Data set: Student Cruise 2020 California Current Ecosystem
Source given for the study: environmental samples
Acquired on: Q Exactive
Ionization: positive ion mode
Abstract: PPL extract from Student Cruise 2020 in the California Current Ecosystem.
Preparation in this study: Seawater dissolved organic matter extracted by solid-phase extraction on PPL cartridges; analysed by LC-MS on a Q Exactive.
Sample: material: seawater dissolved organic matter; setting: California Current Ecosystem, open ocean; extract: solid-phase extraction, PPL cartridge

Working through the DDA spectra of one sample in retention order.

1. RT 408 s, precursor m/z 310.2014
strong (>30%): 137.0963 [C9H13O+ loss of C8H15NO3] 211.1331 [C12H19O3+ loss of C5H9NO]
medium (5-30%): 310.2012 [precursor]
weak (<5%): 293.1379
-> Composition C17H28NO4+; not identified further.

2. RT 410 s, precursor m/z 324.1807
strong (>30%): 261.1488 [C16H21O3+ loss of CH5NO2] 307.1543 [C17H23O5+ loss of NH3]
medium (5-30%): 109.1016 [C8H13+] 121.1015 [C9H13+] 141.0548 [C7H9O3+ loss of C10H17NO2] 151.0391 [C8H7O3+ loss of C9H19NO2] 215.1432 [C15H19O+ loss of C2H7NO4] 217.1587 [C15H21O+ loss of C2H5NO4] 243.1380 [C16H19O2+ loss of CH7NO3] 289.1437 [C17H21O4+ loss of H2O + NH3] 324.1816 [precursor]
weak (<5%): 107.0496 [C7H7O+]
-> Ion C17H26NO5+, likely [M+NH4]+ of C17H22O5; structure open.

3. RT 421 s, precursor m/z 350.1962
strong (>30%): 173.1327 [C13H17+ loss of C6H11NO5] 241.1588 [C17H21O+ loss of C2H7NO4] 260.2011 [C17H26NO+ loss of C2H2O4] 287.1647 [C18H23O3+ loss of CH5NO2] 297.1487 [C19H21O3+ loss of 2 H2O + NH3] 315.1597 [C19H23O4+ loss of H2O + NH3] 333.1703 [C19H25O5+ loss of NH3] 350.1970 [precursor]
medium (5-30%): 171.1169 [C13H15+ loss of C6H13NO5] 213.1635 [C16H21+ loss of C3H7NO5] 269.1539 [C18H21O2+ loss of CH7NO3] 286.1802 [C18H24NO2+ loss of CH2O2 + H2O] 304.1914 [C18H26NO3+ loss of CH2O2] 332.1882
-> Composition C19H28NO5+; not identified further.

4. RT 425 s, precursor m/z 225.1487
strong (>30%): 109.1016 [C8H13+ loss of C5H8O3]
medium (5-30%): 85.0655 [C5H9O+ loss of C8H12O2] 95.0862 [C7H11+ loss of C6H10O3] 107.0860 [C8H11+ loss of C5H10O3] 119.0859 [C9H11+ loss of C4H10O3] 121.1015 [C9H13+ loss of C4H8O3] 131.0857 [C10H11+ loss of C3H10O3] 132.0446 147.1170 [C11H15+ loss of C2H6O3] 149.0963 [C10H13O+ loss of C3H8O2] 165.1276 [C11H17O+ loss of C2H4O2] 189.1277 [C13H17O+ loss of 2 H2O] 207.1382 [C13H19O2+ loss of H2O] 225.1486 [precursor]
-> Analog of 7-methylidene-10-oxo-4-propan-2-ylundec-5-enoic acid (C=C(C=CC(CCC(=O)O)C(C)C)CCC(C)=O); mass difference -28.0313, -C2H4. Likely C13H20O3, observed as [M+H]+. Treat the relationship as a lead only.

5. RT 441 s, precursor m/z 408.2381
strong (>30%): 211.1481 [C16H19+ loss of C6H15NO6] 273.1848 [C18H25O2+ loss of C4H9NO4] 347.2219 [C21H31O4+ loss of CH3NO2] 373.1641 391.1749
medium (5-30%): 131.0858 [C10H11+] 255.1746 [C18H23O+ loss of C4H11NO5] 327.1591 [C20H23O4+ loss of C2H11NO2] 345.1696 [C20H25O5+ loss of C2H9NO] 345.2072 [C21H29O4+ loss of CH5NO2] 355.1537 359.1492 373.2021 [C22H29O5+ loss of H2O + NH3] 391.2144
-> Ion C22H34NO6+, likely [M+NH4]+ of C22H30O6; structure open.

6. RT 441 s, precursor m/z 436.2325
strong (>30%): 101.0601 [C5H9O2+] 111.0445 [C6H7O2+] 129.0548 [C6H9O3+] 147.0654 [C6H11O4+] 201.1120 [C10H17O4+] 213.1125 [C11H17O4+] 231.1211 347.2231 [C21H31O4+ loss of C2H3NO3] 355.1912 [C22H27O4+ loss of CH7NO3] 383.1844 401.1574 401.1988 419.1689 419.2084 [C23H31O7+ loss of NH3]
-> Ion C23H34NO7+, likely [M+NH4]+ of C23H30O7; structure open.

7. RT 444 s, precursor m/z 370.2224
strong (>30%): 335.1852 [C19H27O5+ loss of H2O + NH3]
medium (5-30%): 187.1120 [C13H15O+ loss of C6H17NO5] 205.1224 [C13H17O2+ loss of C6H15NO4] 215.1069 233.1173 251.1280 [C14H19O4+ loss of C5H13NO2] 289.1794 307.1535 317.1746 [C19H25O4+ loss of 2 H2O + NH3] 335.1501 353.1585 353.1963 [C19H29O6+ loss of NH3] 370.2267 [precursor]
weak (<5%): 149.0962 [C10H13O+]
-> Ion C19H32NO6+, likely [M+NH4]+ of C19H28O6; structure open.

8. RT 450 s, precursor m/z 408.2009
strong (>30%): 313.1436 [C19H21O4+ loss of C2H9NO3] 327.1593 [C20H23O4+ loss of CH7NO3] 345.1700 [C20H25O5+ loss of CH5NO2] 355.1913 359.1491 [C20H23O6+ loss of CH7NO] 373.1642 373.2023 391.1750 [C21H27O7+ loss of NH3] 391.2135
medium (5-30%): 313.1802 [C20H25O3+ loss of CH5NO4] 327.1961 331.1541 [C19H23O5+ loss of C2H7NO2] 355.1534 408.2026 [precursor]
-> Ion C21H30NO7+, likely [M+NH4]+ of C21H26O7; structure open.

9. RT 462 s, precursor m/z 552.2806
strong (>30%): 135.0807 [C9H11O+] 173.0962 [C12H13O+] 209.1174 [C12H17O3+] 517.2474
medium (5-30%): 101.0239 [C4H5O3+] 105.0703 [C8H9+] 107.0497 [C7H7O+] 107.0860 [C8H11+] 109.0654 [C7H9O+] 113.0602 [C6H9O2+] 159.0653 [C7H11O4+] 161.0965 [C11H13O+] 191.1071 [C12H15O2+] 499.2403
-> Ion C28H42NO10+, likely [M+NH4]+ of C28H38O10; structure open. Class: Benzene and substituted derivatives.

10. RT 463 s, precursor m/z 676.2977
strong (>30%): 106.0656 [C7H8N+] 132.0446 [C8H6NO+] 225.1023 [C14H13N2O+]
medium (5-30%): 75.0448 [C3H7O2+] 93.0552 [C3H9O3+] 224.0919 [C11H14NO4+] 317.1497 [C17H21N2O4+] 567.2241 [C32H31N4O6+ loss of C3H11NO3]
weak (<5%): 150.0550 [C8H8NO2+]
-> Ion C35H42N5O9+, likely [M+NH4]+ of C35H38N4O9; structure open. Class: Benzene and substituted derivatives.
Structure candidates for C35H38N4O9 [M+NH4]+, most likely first: O=C(Nc1ccc(Cc2ccc(NC(=O)OCC(O)CO)cc2)cc1)Nc1ccc(Cc2ccc(NC(=O)OCC(O)CO)cc2)cc1 (in silico) (0.20); other (0.80)

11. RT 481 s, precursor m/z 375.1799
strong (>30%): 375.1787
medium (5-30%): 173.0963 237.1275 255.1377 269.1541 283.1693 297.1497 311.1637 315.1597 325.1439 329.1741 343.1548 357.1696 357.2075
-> No confident match or formula.

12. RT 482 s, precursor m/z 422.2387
strong (>30%): 111.0445 [C6H7O2+] 129.0548 [C6H9O3+] 143.0704 [C7H11O3+] 155.0703 [C8H11O3+] 161.0810 [C7H13O4+] 173.0812 [C8H13O4+] 187.0969 [C9H15O4+] 215.1276 [C11H19O4+] 341.1746 359.1854 387.2034 [C19H31O8+ loss of H2O + NH3] 405.1922
medium (5-30%): 115.0757 [C6H11O2+] 327.1597
-> Ion C19H36NO9+, likely [M+NH4]+ of C19H32O9; structure open.

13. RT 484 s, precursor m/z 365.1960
strong (>30%): 145.1013 [C11H13+] 157.1009 [C12H13+] 171.1168 [C13H15+ loss of C7H14O6] 269.1538 [C18H21O2+ loss of C2H8O4] 287.1652 [C18H23O3+ loss of C2H6O3] 301.1807 [C19H25O3+ loss of CH2O2 + H2O] 315.1599 [C19H23O4+ loss of CH6O2] 319.1904 [C19H27O4+ loss of CH2O2] 329.1748 [C20H25O4+ loss of 2 H2O] 330.1767 347.1484 347.1863 [C20H27O5+ loss of H2O] 348.1893 365.1984 [precursor]
-> Ion C20H29O6+, likely [M+H]+ of C20H28O6; structure open.

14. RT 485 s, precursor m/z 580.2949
strong (>30%): 155.0704 [C8H11O3+] 173.0810 [C8H13O4+]
medium (5-30%): 101.0602 [C5H9O2+] 111.0445 [C6H7O2+] 129.0550 [C6H9O3+] 201.1121 [C10H17O4+] 217.1071 [C10H17O5+] 345.1544 [C16H25O8+] 373.1858 [C18H29O8+] 417.2136 [C20H33O9+ loss of C6H13NO4] 545.2607 [C26H41O12+ loss of H2O + NH3]
weak (<5%): 83.0498 [C5H7O+] 147.0650 245.1375
-> Ion C26H46NO13+, likely [M+NH4]+ of C26H42O13; structure open. Class: Carboxylic acids and derivatives.

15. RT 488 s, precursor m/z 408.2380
strong (>30%): 327.1958 [C21H27O3+ loss of CH7NO3] 345.2057 355.1907 [C22H27O4+ loss of 2 H2O + NH3] 373.1635 373.2011 [C22H29O5+ loss of H2O + NH3] 391.1734 391.2131 [C22H31O6+ loss of NH3]
medium (5-30%): 313.1438 [C19H21O4+ loss of C3H13NO2] 313.1801 [C20H25O3+ loss of C2H9NO3] 327.1588 331.1537 341.1404 345.1732 359.1493
-> Ion C22H34NO6+, likely [M+NH4]+ of C22H30O6; structure open.

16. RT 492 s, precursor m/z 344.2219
strong (>30%): 185.0963 [C13H13O+ loss of C8H17NO2] 344.2229 [precursor]
medium (5-30%): 98.0605 [C5H8NO+] 98.9847 119.0861 [C9H11+] 123.0808 [C8H11O+] 143.0105 157.1008 [C12H13+ loss of C9H17NO3] 159.1173 [C12H15+ loss of C9H15NO3] 161.0965 [C11H13O+ loss of C10H17NO2] 202.1226 [C13H16NO+ loss of C8H14O2] 273.1649 [C21H21+ loss of H9NO3] 295.1541 309.1702
-> Composition C21H30NO3+; not identified further.

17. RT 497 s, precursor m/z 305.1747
strong (>30%): 245.1537 [C16H21O2+ loss of C2H4O2] 259.1692 [C17H23O2+ loss of CH2O2] 287.1648 [C18H23O3+ loss of H2O] 305.1755 [precursor]
medium (5-30%): 119.0859 [C9H11+ loss of C9H14O4] 157.1015 [C12H13+ loss of C6H12O4] 159.1168 [C12H15+ loss of C6H10O4] 171.1174 [C13H15+ loss of C5H10O4] 185.1329 [C14H17+ loss of C4H8O4] 189.1279 [C13H17O+ loss of C5H8O3] 203.1068 [C13H15O2+ loss of C5H10O2] 227.1430 [C16H19O+ loss of C2H6O3] 241.1591 [C17H21O+ loss of CH2O2 + H2O] 269.1546 [C18H21O2+ loss of 2 H2O]
-> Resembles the [M+H]+ spectrum of parthenolide (C=C1C(=O)OC2C1CCC(C)=CCCC1(C)OC21, m/z 249.1485); the precursor differs by +C3H4O. So [M+H]+ of C18H24O4. The scaffold is a hypothesis.

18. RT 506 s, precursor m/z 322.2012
strong (>30%): 287.1641 [C18H23O3+ loss of H2O + NH3]
medium (5-30%): 83.0497 119.0858 [C9H11+] 187.1118 [C13H15O+ loss of C5H13NO3] 227.1430 [C16H19O+ loss of C2H9NO3] 241.1590 [C17H21O+ loss of CH7NO3] 259.1694 [C17H23O2+ loss of CH5NO2] 269.1533 305.1745 322.2021 [precursor]
weak (<5%): 105.0704 [C8H9+] 159.1167 [C12H15+ loss of C6H13NO4] 173.0960 189.1276 [C13H17O+ loss of C5H11NO3]
-> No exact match. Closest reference: Psilostachyin B, C=C1C(=O)OC2C1CCC(C)=C1CCC(=O)OC12C ([M+NH4]+ 280.1543), shifted by +42.0470 (+C3H6). Ion C18H28NO4+, neutral C18H24O4. The link is tentative.

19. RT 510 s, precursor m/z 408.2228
strong (>30%): 187.0966 [C9H15O4+]
medium (5-30%): 111.0445 [C6H7O2+] 115.0757 [C6H11O2+] 129.0548 [C6H9O3+] 143.0704 [C7H11O3+] 155.0704 [C8H11O3+] 161.0812 [C7H13O4+] 249.1336 [C11H21O6+ loss of C7H13NO3] 373.2047 391.2196
weak (<5%): 83.0498 [C5H7O+] 97.0653 217.1061 391.1657
-> Ion C18H34NO9+, likely [M+NH4]+ of C18H30O9; structure open. Class: Carboxylic acids and derivatives.
Structure candidates for C18H30O9 [M+NH4]+, most likely first: COC(=O)CCCCC(=O)OCCOCCOC(=O)CCCCC(=O)OC (in silico) (0.16); CCCC(C(=O)OC)C(=O)OCCOCCOC(=O)C(CCC)C(=O)OC (0.05); COC(=O)C(C(=O)OCCOCCOC(=O)C(C(=O)OC)C(C)C)C(C)C (0.05); other (0.74)

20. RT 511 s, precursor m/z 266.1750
strong (>30%): 234.1490 [C14H20NO2+ loss of CH4O] 266.1752 [precursor]
medium (5-30%): 99.0809 [C6H11O+ loss of C9H13NO2] 136.0759 [C8H10NO+ loss of C7H14O2] 176.1067 [C11H14NO+ loss of C4H10O2] 177.1154 192.1386 [C12H18NO+ loss of C3H6O2]
weak (<5%): 249.1484
-> Composition C15H24NO3+; not identified further.

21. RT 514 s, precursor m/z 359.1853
strong (>30%): 341.1769 [C21H25O4+ loss of H2O] 359.1854 [precursor]
medium (5-30%): 81.0706 [C6H9+] 99.0812 [C6H11O+] 157.1011 [C12H13+] 171.1022 [C9H15O3+ loss of C12H12O2] 171.1171 [C13H15+ loss of C8H12O5] 225.1281 [C16H17O+ loss of C5H10O4] 239.1426 281.1532 295.1701 [C20H23O2+ loss of CH2O2 + H2O] 299.1639 313.1806 [C20H25O3+ loss of CH2O2] 327.1585
-> Composition C21H27O5+; not identified further.

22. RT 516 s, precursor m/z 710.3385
strong (>30%): 101.0239 [C4H5O3+] 173.0963 [C12H13O+]
medium (5-30%): 113.0602 [C6H9O2+] 133.0653 [C9H9O+] 135.0806 [C9H11O+] 159.0654 [C7H11O4+] 175.0602 [C7H11O5+] 191.1073 [C12H15O2+] 209.1171 [C12H17O3+] 233.1027 [C10H17O6+] 305.1542 [C21H21O2+] 309.1337 [C16H21O6+] 349.1651 [C19H25O6+] 675.3022 [C35H47O13+ loss of H2O + NH3]
-> Ion C35H52NO14+, likely [M+NH4]+ of C35H48O14; structure open. Class: Benzene and substituted derivatives.

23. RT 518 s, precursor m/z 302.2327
strong (>30%): 252.1960 [C15H26NO2+ loss of CH6O2] 270.2065 [C15H28NO3+ loss of CH4O]
medium (5-30%): 123.0442 [C7H7O2+ loss of C9H25NO2] 161.1325 [C12H17+ loss of C4H15NO4] 163.1479 [C12H19+ loss of C4H13NO4] 235.1330 253.1439 284.2221 [C16H30NO3+ loss of H2O] 285.2064 [C16H29O4+ loss of NH3]
weak (<5%): 81.0706 [C6H9+] 107.0859 [C8H11+ loss of C8H21NO4] 109.1016 180.1748 [C12H22N+ loss of C4H10O4] 302.2344 [precursor]
-> Ion C16H32NO4+, likely [M+H]+ of C16H31NO4; structure open. Class: Fatty Acyls.
Structure candidates for C16H31NO4 [M+H]+, most likely first: NCCOC(=O)CCCCCCCCCCCCC(=O)O (0.08); O=C(O)CCCCCCCCCCCCC(=O)NCCO (in silico) (0.05); other (0.87)

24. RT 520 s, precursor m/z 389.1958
strong (>30%): 389.1951 [precursor]
medium (5-30%): 109.0653 [C7H9O+] 157.1012 [C12H13+] 269.1541 [C18H21O2+ loss of C4H8O4] 283.1697 [C19H23O2+ loss of C3H6O4] 297.1857 [C20H25O2+ loss of C2H4O4] 311.1643 [C20H23O3+ loss of C2H6O3] 325.1797 [C21H25O3+ loss of CH2O2 + H2O] 329.1756 [C20H25O4+ loss of C2H4O2] 343.1912 [C21H27O4+ loss of CH2O2] 357.1700 [C21H25O5+ loss of CH4O] 371.1856 [C22H27O5+ loss of H2O] 371.2229 372.1881
-> Composition C22H29O6+; not identified further.

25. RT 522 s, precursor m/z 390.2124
strong (>30%): 155.0703 [C8H11O3+] 173.0810 [C8H13O4+] 373.1870 [C18H29O8+ loss of NH3]
medium (5-30%): 83.0496 [C5H7O+] 101.0600 [C5H9O2+] 111.0445 [C6H7O2+] 129.0549 [C6H9O3+] 227.1269 245.1379 355.1911
weak (<5%): 147.0654 183.1021 327.1960
-> Ion C18H32NO8+, likely [M+NH4]+ of C18H28O8; structure open. Class: Carboxylic acids and derivatives.
Structure candidates for C18H28O8 [M+NH4]+, most likely first: O=C1CCCCC(=O)OCCOC(=O)CCCCC(=O)OCCCCO1 (in silico) (0.11); other (0.89)

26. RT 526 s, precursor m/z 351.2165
strong (>30%): 107.0860 [C8H11+] 167.1068 [C10H15O2+ loss of C10H16O3] 243.2110 [C18H27+ loss of C2H4O5] 287.2006 [C19H27O2+ loss of CH2O2 + H2O]
medium (5-30%): 95.0860 [C7H11+] 121.1015 [C9H13+] 139.1120 [C9H15O+] 149.0963 [C10H13O+] 159.1171 [C12H15+ loss of C8H16O5] 241.1951 [C18H25+ loss of C2H6O5] 289.2162 [C19H29O2+ loss of CH2O3] 305.2104 315.1958 [C20H27O3+ loss of 2 H2O] 333.2060 [C20H29O4+ loss of H2O]
-> Composition C20H31O5+; not identified further.

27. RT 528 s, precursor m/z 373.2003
strong (>30%): 373.2001 [precursor]
medium (5-30%): 107.0858 [C8H11+] 109.0654 [C7H9O+] 157.1020 [C12H13+] 171.1175 [C13H15+] 183.1172 [C14H15+ loss of C8H14O5] 239.1447 [C17H19O+ loss of C5H10O4] 295.1694 [C20H23O2+ loss of C2H6O3] 309.1854 [C21H25O2+ loss of CH2O2 + H2O] 313.1446 [C19H21O4+ loss of C3H8O] 313.1807 [C20H25O3+ loss of C2H4O2] 327.1967 [C21H27O3+ loss of CH2O2] 341.1407 355.1913 [C22H27O4+ loss of H2O]
-> Composition C22H29O5+; not identified further.

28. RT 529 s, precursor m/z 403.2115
strong (>30%): 339.1952 385.2023 [C23H29O5+ loss of H2O] 403.2120 [precursor]
medium (5-30%): 107.0860 [C8H11+] 135.0803 [C9H11O+] 157.1015 [C12H13+] 183.1165 [C14H15+] 297.1848 [C20H25O2+ loss of C3H6O4] 311.1637 321.1849 [C22H25O2+ loss of CH6O4] 325.1816 [C21H25O3+ loss of C2H6O3] 357.2061 [C22H29O4+ loss of CH2O2] 367.1911 [C23H27O4+ loss of 2 H2O] 371.1532
-> Composition C23H31O6+; not identified further.

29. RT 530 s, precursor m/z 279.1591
strong (>30%): 107.0858 [C8H11+ loss of C8H12O4] 119.0861 [C9H11+ loss of C7H12O4] 149.0234 [C8H5O3+ loss of C8H18O] 159.0806 [C11H11O+ loss of C5H12O3] 173.1326 [C13H17+ loss of C3H6O4] 201.1275 [C14H17O+ loss of C2H6O3] 219.0567 219.1374 229.1222 [C15H17O2+ loss of CH6O2] 233.1535 [C15H21O2+ loss of CH2O2] 247.1325 261.1494 [C16H21O3+ loss of H2O] 279.1598 [precursor]
medium (5-30%): 109.1017 [C8H13+ loss of C8H10O4]
-> Composition C16H23O4+; not identified further.
Structure candidates for C16H22O4 [M+H]+, most likely first: COC12CC(C)=CCCC(C)C(=O)CC1=C(C)C(=O)O2 (0.06); Alpiniaterpene A, C=C1CCC(C(C)C(=O)O)C2C=C(C(=O)OC)CCC12 (0.03); C=CC1(C)CCC2C(C)C(=O)OC2C1C(=C)C(=O)OC (0.03); other (0.88)

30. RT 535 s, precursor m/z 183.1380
strong (>30%): 127.0756 [C7H11O2+ loss of C4H8] 183.1381 [precursor]
medium (5-30%): 113.9641
weak (<5%): 81.0706 83.0862 [C6H11+ loss of C5H8O2] 109.0652 [C7H9O+ loss of C4H10O] 131.9744
-> Ion C11H19O2+, likely [M+H]+ of C11H18O2; structure open.
